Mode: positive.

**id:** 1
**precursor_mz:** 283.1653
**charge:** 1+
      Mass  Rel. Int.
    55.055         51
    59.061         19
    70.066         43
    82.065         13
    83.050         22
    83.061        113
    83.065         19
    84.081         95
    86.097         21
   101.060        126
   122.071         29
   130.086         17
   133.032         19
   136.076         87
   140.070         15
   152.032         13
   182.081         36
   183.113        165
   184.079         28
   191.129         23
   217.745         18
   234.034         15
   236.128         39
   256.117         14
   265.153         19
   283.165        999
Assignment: Ion formula C14H23N2O4+; adduct and structure open. Another ion of the same compound would help confirm this. Confidence 0.90. Elutes at 61 s.
Annotated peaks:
55.055 C4H7+
59.061 C2H7N2+
70.066 C4H8N+
82.065 C5H8N+
83.050 C5H7O+
83.061 C4H7N2+
84.081 C5H10N+
86.097 C5H12N+
101.060 C5H9O2+
130.086 C6H12NO2+
136.076 C8H10NO+
140.070 C7H10NO2+
182.081 C9H12NO3+
183.113 C9H15N2O2+
191.129 C9H19O4+ (C5H4N2 lost)
236.128 C13H18NO3+ (CH5NO lost)
283.165 C14H23N2O4+ (precursor)

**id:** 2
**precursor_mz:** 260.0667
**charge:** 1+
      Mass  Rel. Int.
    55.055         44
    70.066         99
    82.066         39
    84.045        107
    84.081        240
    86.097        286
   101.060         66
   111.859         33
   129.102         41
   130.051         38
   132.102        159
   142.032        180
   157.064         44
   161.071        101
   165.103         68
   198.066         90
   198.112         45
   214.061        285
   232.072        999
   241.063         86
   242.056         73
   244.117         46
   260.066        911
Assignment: Ion C12H10N3O4+; neutral C12H9N3O4, RDBE 10; structure open. Elutes at 66 s.
Annotated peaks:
84.045 C4H6NO+
161.071 C9H9N2O+ (C3HNO3 lost)
198.066 C11H8N3O+ (CH2O3 lost)
214.061 C11H8N3O2+ (CH2O2 lost)
232.072 C11H10N3O3+ (CO lost)
242.056 C12H8N3O3+ (H2O lost)
260.066 C12H10N3O4+ (precursor)

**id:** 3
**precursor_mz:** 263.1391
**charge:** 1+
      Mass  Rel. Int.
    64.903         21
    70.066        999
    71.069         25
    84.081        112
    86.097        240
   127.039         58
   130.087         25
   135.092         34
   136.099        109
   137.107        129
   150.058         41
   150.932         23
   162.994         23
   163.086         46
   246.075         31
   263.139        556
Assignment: Ion formula C14H19N2O3+; adduct and structure open. Confidence 0.96. Elutes at 69 s.
Annotated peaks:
70.066 C4H8N+
84.081 C5H10N+
86.097 C5H12N+
127.039 C6H7O3+
136.099 C8H12N2+•
137.107 C8H13N2+
163.086 C9H11N2O+
263.139 C14H19N2O3+ (precursor)

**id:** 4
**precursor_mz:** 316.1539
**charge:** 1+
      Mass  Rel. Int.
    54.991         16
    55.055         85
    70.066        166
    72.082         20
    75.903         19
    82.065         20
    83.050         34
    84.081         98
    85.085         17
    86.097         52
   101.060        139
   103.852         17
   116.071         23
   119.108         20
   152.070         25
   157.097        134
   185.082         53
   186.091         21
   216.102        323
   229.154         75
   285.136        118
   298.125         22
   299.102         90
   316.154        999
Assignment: Ion formula C18H22NO4+; adduct and structure open. Confidence 0.98. Elutes at 69 s.
Annotated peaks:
55.055 C4H7+
70.066 C4H8N+
72.082 C4H10N+
82.065 C5H8N+
83.050 C5H7O+
84.081 C5H10N+
86.097 C5H12N+
101.060 C5H9O2+
116.071 C5H10NO2+
152.070 C8H10NO2+
186.091 C12H12NO+
216.102 C13H14NO2+
285.136 C17H19NO3+•
316.154 C18H22NO4+ (precursor)

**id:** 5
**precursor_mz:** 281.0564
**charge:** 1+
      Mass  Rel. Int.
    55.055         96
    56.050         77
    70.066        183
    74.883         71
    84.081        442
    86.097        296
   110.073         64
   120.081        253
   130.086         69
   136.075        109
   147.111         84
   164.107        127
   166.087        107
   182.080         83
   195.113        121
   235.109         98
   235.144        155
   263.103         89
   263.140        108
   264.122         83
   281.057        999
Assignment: Ion formula C10H14N2NaO4S+; adduct and structure open. Likely class: Carboxylic acids and derivatives. Another ion of the same compound would help confirm this. Confidence 0.97. Elutes at 70 s.
Annotated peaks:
55.055 C4H7+
56.050 C3H6N+
70.066 C4H8N+
84.081 C5H10N+
86.097 C5H12N+
120.081 C8H10N+
130.086 C6H12NO2+
136.075 C8H10NO+
166.087 C9H12NO2+
182.080 C7H13NNaO3+ (C3HNOS lost)
281.057 C10H14N2NaO4S+ (precursor)

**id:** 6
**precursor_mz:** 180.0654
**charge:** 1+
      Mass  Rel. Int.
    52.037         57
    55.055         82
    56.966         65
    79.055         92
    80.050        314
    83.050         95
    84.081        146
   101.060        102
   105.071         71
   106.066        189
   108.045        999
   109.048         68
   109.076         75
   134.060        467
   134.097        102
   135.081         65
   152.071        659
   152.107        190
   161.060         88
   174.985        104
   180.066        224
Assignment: Ion formula C9H10NO3+; adduct and structure open. Confidence 0.99. Elutes at 71 s.
Annotated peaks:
55.055 C4H7+
79.055 C6H7+
80.050 C5H6N+
83.050 C5H7O+ (C4H3NO2 lost)
105.071 C8H9+ (CHNO3 lost)
106.066 C7H8N+ (C2H2O3 lost)
108.045 C6H6NO+ (C3H4O2 lost)
134.060 C8H8NO+ (CH2O2 lost)
152.071 C8H10NO2+ (CO lost)
180.066 C9H10NO3+ (precursor)

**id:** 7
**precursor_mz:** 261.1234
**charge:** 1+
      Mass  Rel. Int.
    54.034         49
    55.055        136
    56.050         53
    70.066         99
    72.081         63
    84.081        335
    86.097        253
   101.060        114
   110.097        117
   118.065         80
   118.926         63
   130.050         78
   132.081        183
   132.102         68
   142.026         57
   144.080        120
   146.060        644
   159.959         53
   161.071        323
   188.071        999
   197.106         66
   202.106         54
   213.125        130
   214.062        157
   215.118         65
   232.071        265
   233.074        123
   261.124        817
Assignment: Ion formula C14H17N2O3+; adduct and structure open. Confidence 1.00. Elutes at 74 s.
Annotated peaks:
54.034 C3H4N+
55.055 C4H7+
56.050 C3H6N+
70.066 C4H8N+
72.081 C4H10N+
84.081 C5H10N+
86.097 C5H12N+
101.060 C5H9O2+
110.097 C7H12N+
118.065 C8H8N+
130.050 C5H8NO3+
132.081 C9H10N+
146.060 C9H8NO+
161.071 C9H9N2O+
188.071 C11H10NO2+ (C3H7NO lost)
215.118 C13H15N2O+ (CH2O2 lost)
261.124 C14H17N2O3+ (precursor)

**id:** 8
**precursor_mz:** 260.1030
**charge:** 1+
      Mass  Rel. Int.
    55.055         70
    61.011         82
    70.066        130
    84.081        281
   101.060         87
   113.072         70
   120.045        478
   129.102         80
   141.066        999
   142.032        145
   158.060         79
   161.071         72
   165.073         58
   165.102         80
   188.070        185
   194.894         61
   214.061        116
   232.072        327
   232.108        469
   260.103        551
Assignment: Ion C13H14N3O3+; neutral C13H13N3O3, RDBE 9; structure open. Elutes at 80 s.
Annotated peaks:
55.055 C4H7+
70.066 C4H8N+
84.081 C5H10N+
101.060 C5H9O2+
113.072 C5H9N2O+
120.045 C7H6NO+
141.066 C6H9N2O2+
158.060 C10H8NO+
161.071 C9H9N2O+ (C4H5NO2 lost)
188.070 C11H10NO2+ (C2H4N2O lost)
214.061 C11H8N3O2+ (C2H6O lost)
232.072 C11H10N3O3+ (C2H4 lost)
232.108 C12H14N3O2+ (CO lost)
260.103 C13H14N3O3+ (precursor)

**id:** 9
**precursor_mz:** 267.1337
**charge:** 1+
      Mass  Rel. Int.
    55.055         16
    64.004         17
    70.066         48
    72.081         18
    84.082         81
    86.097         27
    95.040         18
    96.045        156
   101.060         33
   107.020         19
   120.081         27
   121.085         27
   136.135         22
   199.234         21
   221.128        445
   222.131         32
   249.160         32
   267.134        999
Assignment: Ion C13H19N2O4+, likely [M+H]+ of C13H18N2O4; structure open. Likely class: Carboxylic acids and derivatives. Confidence 0.72. Elutes at 81 s.
Chance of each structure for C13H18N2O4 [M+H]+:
23% 4-methyl-2-[(2-pyridin-3-yloxyacetyl)amino]pentanoic acid, CC(C)CC(NC(=O)COc1cccnc1)C(=O)O
77% not listed
Annotated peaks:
70.066 C4H8N+
84.082 C5H10N+
86.097 C5H12N+
96.045 C5H6NO+
101.060 C5H9O2+
120.081 C8H10N+
221.128 C12H17N2O2+ (CH2O2 lost)
267.134 C13H19N2O4+ (precursor)

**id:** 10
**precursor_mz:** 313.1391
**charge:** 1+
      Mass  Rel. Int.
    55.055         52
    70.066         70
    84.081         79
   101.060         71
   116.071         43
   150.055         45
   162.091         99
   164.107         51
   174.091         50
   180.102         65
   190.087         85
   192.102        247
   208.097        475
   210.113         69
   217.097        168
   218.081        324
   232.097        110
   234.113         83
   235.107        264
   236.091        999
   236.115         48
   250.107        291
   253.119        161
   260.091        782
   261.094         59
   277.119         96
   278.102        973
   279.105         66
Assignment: Ion C14H21N2O6+, likely [M+H]+ of C14H20N2O6; structure open. Confidence 0.84. Elutes at 93 s.
Annotated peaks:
55.055 C4H7+
70.066 C4H8N+
84.081 C5H10N+
101.060 C5H9O2+
116.071 C5H10NO2+
150.055 C8H8NO2+
162.091 C10H12NO+
164.107 C10H14NO+
174.091 C11H12NO+
180.102 C10H14NO2+
190.087 C11H12NO2+
192.102 C11H14NO2+
208.097 C11H14NO3+
210.113 C11H16NO3+
217.097 C12H13N2O2+ (C2H8O4 lost)
218.081 C12H12NO3+ (C2H9NO3 lost)
232.097 C13H14NO3+ (CH7NO3 lost)
234.113 C13H16NO3+ (CH5NO3 lost)
235.107 C12H15N2O3+ (C2H6O3 lost)
236.091 C12H14NO4+ (C2H7NO2 lost)
250.107 C13H16NO4+ (CH5NO2 lost)
253.119 C12H17N2O4+ (C2H4O2 lost)
260.091 C14H14NO4+ (2 H2O + NH3 lost)
277.119 C14H17N2O4+ (2 H2O lost)
278.102 C14H16NO5+ (H2O + NH3 lost)

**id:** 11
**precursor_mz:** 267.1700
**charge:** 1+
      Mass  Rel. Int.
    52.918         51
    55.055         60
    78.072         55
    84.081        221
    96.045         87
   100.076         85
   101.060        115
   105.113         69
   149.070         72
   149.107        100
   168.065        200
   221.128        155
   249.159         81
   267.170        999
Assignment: Ion formula C14H23N2O3+; adduct and structure open. Confidence 0.97. Elutes at 95 s.
Annotated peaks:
55.055 C4H7+
84.081 C5H10N+
96.045 C5H6NO+
100.076 C5H10NO+
101.060 C5H9O2+
149.107 C9H13N2+
168.065 C8H10NO3+ (C6H13N lost)
221.128 C12H17N2O2+ (C2H6O lost)
267.170 C14H23N2O3+ (precursor)

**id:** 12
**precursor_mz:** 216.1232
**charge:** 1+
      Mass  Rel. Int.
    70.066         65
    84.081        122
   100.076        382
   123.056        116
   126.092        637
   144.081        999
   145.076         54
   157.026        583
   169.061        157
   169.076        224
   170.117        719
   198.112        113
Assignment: Ion C10H18NO4+, likely [M+H]+ of C10H17NO4; structure open. Confidence 0.86. Elutes at 95 s.
Chance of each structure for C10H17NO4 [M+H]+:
40% CC(C)C(C(=O)O)N1CCCC1C(=O)O
6% 3-methyl-2-(4-oxopentanoylamino)butanoic acid, CC(=O)CCC(=O)NC(C(=O)O)C(C)C
3% CCCC(=O)NC(CCC(C)=O)C(=O)O (in silico)
51% not listed
Annotated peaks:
70.066 C4H8N+
84.081 C5H10N+
100.076 C5H10NO+
126.092 C7H12NO+ (C3H6O3 lost)
144.081 C10H10N+ (H8O4 lost)
170.117 C9H16NO2+ (CH2O2 lost)
198.112 C10H16NO3+ (H2O lost)

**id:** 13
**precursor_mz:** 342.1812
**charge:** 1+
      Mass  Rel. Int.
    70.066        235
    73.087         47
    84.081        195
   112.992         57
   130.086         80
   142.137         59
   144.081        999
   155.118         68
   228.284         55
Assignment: Formula C19H23N3O3 ([M+H]+), rings plus double bonds: 10. No structure assigned. Elutes at 102 s.
Annotated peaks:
70.066 C4H8N+
84.081 C5H10N+
130.086 C6H12NO2+
144.081 C10H10N+
155.118 C8H15N2O+

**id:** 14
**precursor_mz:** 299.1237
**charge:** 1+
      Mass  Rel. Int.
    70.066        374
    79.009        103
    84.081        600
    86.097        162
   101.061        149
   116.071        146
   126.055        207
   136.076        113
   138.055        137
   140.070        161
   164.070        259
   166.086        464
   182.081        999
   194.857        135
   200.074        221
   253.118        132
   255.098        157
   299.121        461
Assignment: Ion formula probably C13H19N2O6+. Confidence 0.73. Elutes at 111 s.
Annotated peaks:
70.066 C4H8N+
84.081 C5H10N+
86.097 C5H12N+
101.061 C5H9O2+
116.071 C5H10NO2+
126.055 C6H8NO2+
136.076 C8H10NO+
138.055 C7H8NO2+
140.070 C7H10NO2+
164.070 C9H10NO2+
166.086 C9H12NO2+
182.081 C9H12NO3+
253.118 C12H17N2O4+ (CH2O2 lost)
255.098 C11H15N2O5+ (C2H4O lost)
299.121 C13H19N2O6+ (precursor)

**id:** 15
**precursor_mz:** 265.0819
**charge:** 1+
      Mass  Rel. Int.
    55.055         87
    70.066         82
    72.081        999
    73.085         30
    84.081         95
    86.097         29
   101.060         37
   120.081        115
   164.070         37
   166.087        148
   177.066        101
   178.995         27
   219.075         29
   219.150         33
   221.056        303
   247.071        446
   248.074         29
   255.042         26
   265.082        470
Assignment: Best formula C12H12N2O5 as [M+H]+; not identified further. Elutes at 113 s.
Annotated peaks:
55.055 C4H7+
70.066 C4H8N+
120.081 C8H10N+
166.087 C9H12NO2+ (C3HNO3 lost)
177.066 C9H9N2O2+ (C3H4O3 lost)
221.056 C10H9N2O4+ (C2H4O lost)
247.071 C12H11N2O4+ (H2O lost)
265.082 C12H13N2O5+ (precursor)

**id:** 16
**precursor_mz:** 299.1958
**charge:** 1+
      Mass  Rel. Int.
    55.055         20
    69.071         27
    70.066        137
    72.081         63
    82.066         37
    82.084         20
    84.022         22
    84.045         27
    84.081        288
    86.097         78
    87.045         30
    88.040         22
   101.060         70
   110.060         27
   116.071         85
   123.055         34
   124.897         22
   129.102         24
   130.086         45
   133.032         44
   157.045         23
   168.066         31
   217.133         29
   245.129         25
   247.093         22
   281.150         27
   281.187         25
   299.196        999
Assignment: Ion formula probably C15H27N2O4+. Confidence 0.68. Elutes at 134 s.
Annotated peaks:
55.055 C4H7+
69.071 C5H9+
70.066 C4H8N+
72.081 C4H10N+
82.066 C5H8N+
84.045 C4H6NO+
84.081 C5H10N+
86.097 C5H12N+
87.045 C4H7O2+
88.040 C3H6NO2+
101.060 C5H9O2+
110.060 C6H8NO+
116.071 C5H10NO2+
123.055 C6H7N2O+
129.102 C6H13N2O+
130.086 C6H12NO2+
168.066 C8H10NO3+
217.133 C13H17N2O+ (C2H10O3 lost)
281.187 C15H25N2O3+ (H2O lost)
299.196 C15H27N2O4+ (precursor)

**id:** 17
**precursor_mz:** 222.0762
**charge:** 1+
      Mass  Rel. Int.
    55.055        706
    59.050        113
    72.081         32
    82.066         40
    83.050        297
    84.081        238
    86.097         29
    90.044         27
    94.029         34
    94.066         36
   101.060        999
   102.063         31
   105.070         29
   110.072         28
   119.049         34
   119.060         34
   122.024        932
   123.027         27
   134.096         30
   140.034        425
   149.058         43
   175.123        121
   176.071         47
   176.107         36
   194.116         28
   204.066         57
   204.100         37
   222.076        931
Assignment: Ion formula probably C11H12NO4+. Another ion of the same compound would help confirm this. Confidence 0.90. Elutes at 135 s.
Annotated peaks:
55.055 C4H7+
59.050 C3H7O+
82.066 C5H8N+
83.050 C5H7O+
101.060 C5H9O2+
122.024 C6H4NO2+
140.034 C6H6NO3+ (C5H6O lost)
176.071 C10H10NO2+ (CH2O2 lost)
204.066 C11H10NO3+ (H2O lost)
222.076 C11H12NO4+ (precursor)

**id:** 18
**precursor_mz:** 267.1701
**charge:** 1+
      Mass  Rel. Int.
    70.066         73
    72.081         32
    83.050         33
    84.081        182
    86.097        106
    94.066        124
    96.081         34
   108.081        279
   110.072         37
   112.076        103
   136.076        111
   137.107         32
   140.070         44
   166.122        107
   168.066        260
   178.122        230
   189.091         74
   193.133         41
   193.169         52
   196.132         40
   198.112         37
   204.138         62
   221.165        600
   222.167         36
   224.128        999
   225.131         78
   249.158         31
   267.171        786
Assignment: Ion formula probably C14H23N2O3+. Confidence 0.54. Elutes at 136 s.
Annotated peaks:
70.066 C4H8N+
84.081 C5H10N+
86.097 C5H12N+
94.066 C6H8N+
108.081 C7H10N+
112.076 C6H10NO+
136.076 C8H10NO+
140.070 C7H10NO2+
166.122 C10H16NO+
168.066 C8H10NO3+ (C6H13N lost)
178.122 C11H16NO+ (C3H7NO2 lost)
189.091 C12H13O2+ (C2H10N2O lost)
193.133 C11H17N2O+ (C3H6O2 lost)
221.165 C13H21N2O+ (CH2O2 lost)
224.128 C12H18NO3+ (C2H5N lost)
267.171 C14H23N2O3+ (precursor)

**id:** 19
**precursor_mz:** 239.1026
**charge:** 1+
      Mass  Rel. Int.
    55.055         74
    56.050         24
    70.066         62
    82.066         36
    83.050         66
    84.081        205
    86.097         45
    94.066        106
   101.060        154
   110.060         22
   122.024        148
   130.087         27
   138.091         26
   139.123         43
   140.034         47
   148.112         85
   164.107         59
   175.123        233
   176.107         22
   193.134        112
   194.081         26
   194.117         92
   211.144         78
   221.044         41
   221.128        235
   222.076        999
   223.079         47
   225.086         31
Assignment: Ion formula C11H15N2O4+; adduct and structure open. Confidence 0.97. Elutes at 138 s.
Annotated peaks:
55.055 C4H7+
70.066 C4H8N+
83.050 C5H7O+
84.081 C5H10N+
86.097 C5H12N+
94.066 C6H8N+
101.060 C5H9O2+
122.024 C6H4NO2+
139.123 C8H15N2+ (C3O4 lost)
140.034 C6H6NO3+ (C5H9NO lost)
148.112 C10H14N+ (CHNO4 lost)
164.107 C10H14NO+ (CHNO3 lost)
222.076 C11H12NO4+ (NH3 lost)

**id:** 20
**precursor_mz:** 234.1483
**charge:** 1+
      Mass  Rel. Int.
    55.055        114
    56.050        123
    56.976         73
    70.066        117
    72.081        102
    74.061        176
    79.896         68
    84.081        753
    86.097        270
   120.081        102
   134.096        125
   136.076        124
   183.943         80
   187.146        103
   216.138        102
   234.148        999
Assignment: Ion formula C14H20NO2+; adduct and structure open. Confidence 1.00. Elutes at 142 s.
Annotated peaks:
55.055 C4H7+
56.050 C3H6N+
70.066 C4H8N+
72.081 C4H10N+
74.061 C3H8NO+
84.081 C5H10N+
86.097 C5H12N+
120.081 C8H10N+
134.096 C9H12N+
136.076 C8H10NO+ (C6H10O lost)
216.138 C14H18NO+ (H2O lost)
234.148 C14H20NO2+ (precursor)

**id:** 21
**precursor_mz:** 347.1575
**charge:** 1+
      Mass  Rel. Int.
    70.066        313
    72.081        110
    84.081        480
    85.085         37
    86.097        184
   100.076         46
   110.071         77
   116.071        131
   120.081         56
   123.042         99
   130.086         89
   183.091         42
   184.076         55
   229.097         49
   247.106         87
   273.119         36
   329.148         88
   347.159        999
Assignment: Ion formula C16H24N2NaO5+; adduct and structure open. Another ion of the same compound would help confirm this. Confidence 0.93. Elutes at 143 s.
Annotated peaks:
70.066 C4H8N+
72.081 C4H10N+
84.081 C5H10N+
86.097 C5H12N+
100.076 C5H10NO+
116.071 C5H10NO2+
120.081 C8H10N+
123.042 C5H8NaO2+
130.086 C6H12NO2+
183.091 C10H12N2Na+
184.076 C12H10NO+
229.097 C13H13N2O2+
247.106 C11H16N2NaO3+
329.148 C16H22N2NaO4+ (H2O lost)
347.159 C16H24N2NaO5+ (precursor)

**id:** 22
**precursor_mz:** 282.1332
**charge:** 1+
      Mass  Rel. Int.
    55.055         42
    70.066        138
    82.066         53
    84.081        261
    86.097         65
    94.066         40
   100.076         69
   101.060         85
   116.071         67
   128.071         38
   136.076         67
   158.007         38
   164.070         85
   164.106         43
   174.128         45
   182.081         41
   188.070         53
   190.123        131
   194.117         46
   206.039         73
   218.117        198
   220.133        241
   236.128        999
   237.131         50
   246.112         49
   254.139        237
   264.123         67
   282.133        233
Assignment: Ion C14H20NO5+, likely [M+H]+ of C14H19NO5; structure open. Likely class: Carboxylic acids and derivatives. Confidence 0.94. Elutes at 144 s.
Annotated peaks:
55.055 C4H7+
70.066 C4H8N+
82.066 C5H8N+
84.081 C5H10N+
86.097 C5H12N+
94.066 C6H8N+
100.076 C5H10NO+
101.060 C5H9O2+
116.071 C5H10NO2+
136.076 C8H10NO+
164.070 C9H10NO2+
164.106 C10H14NO+
174.128 C12H16N+
182.081 C9H12NO3+
188.070 C11H10NO2+ (C3H10O3 lost)
190.123 C12H16NO+ (C2H4O4 lost)
194.117 C11H16NO2+ (C3H4O3 lost)
218.117 C13H16NO2+ (CH2O2 + H2O lost)
220.133 C13H18NO2+ (CH2O3 lost)
236.128 C13H18NO3+ (CH2O2 lost)
246.112 C14H16NO3+ (2 H2O lost)
254.139 C13H20NO4+ (CO lost)
264.123 C14H18NO4+ (H2O lost)
282.133 C14H20NO5+ (precursor)

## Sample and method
Organism: Rattus norvegicus
Acquired on: Q Exactive
Strain: Sprague Dawley
Extract: methanol-water methanol-water (1:1)
Time: time point 1
Material: feces
Method: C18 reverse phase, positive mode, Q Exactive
Latitude and longitude as deposited: 42.06 N, 87.67 W
Treatment: control diet
Project: ONR Primary - Stool and Plasma
Tags: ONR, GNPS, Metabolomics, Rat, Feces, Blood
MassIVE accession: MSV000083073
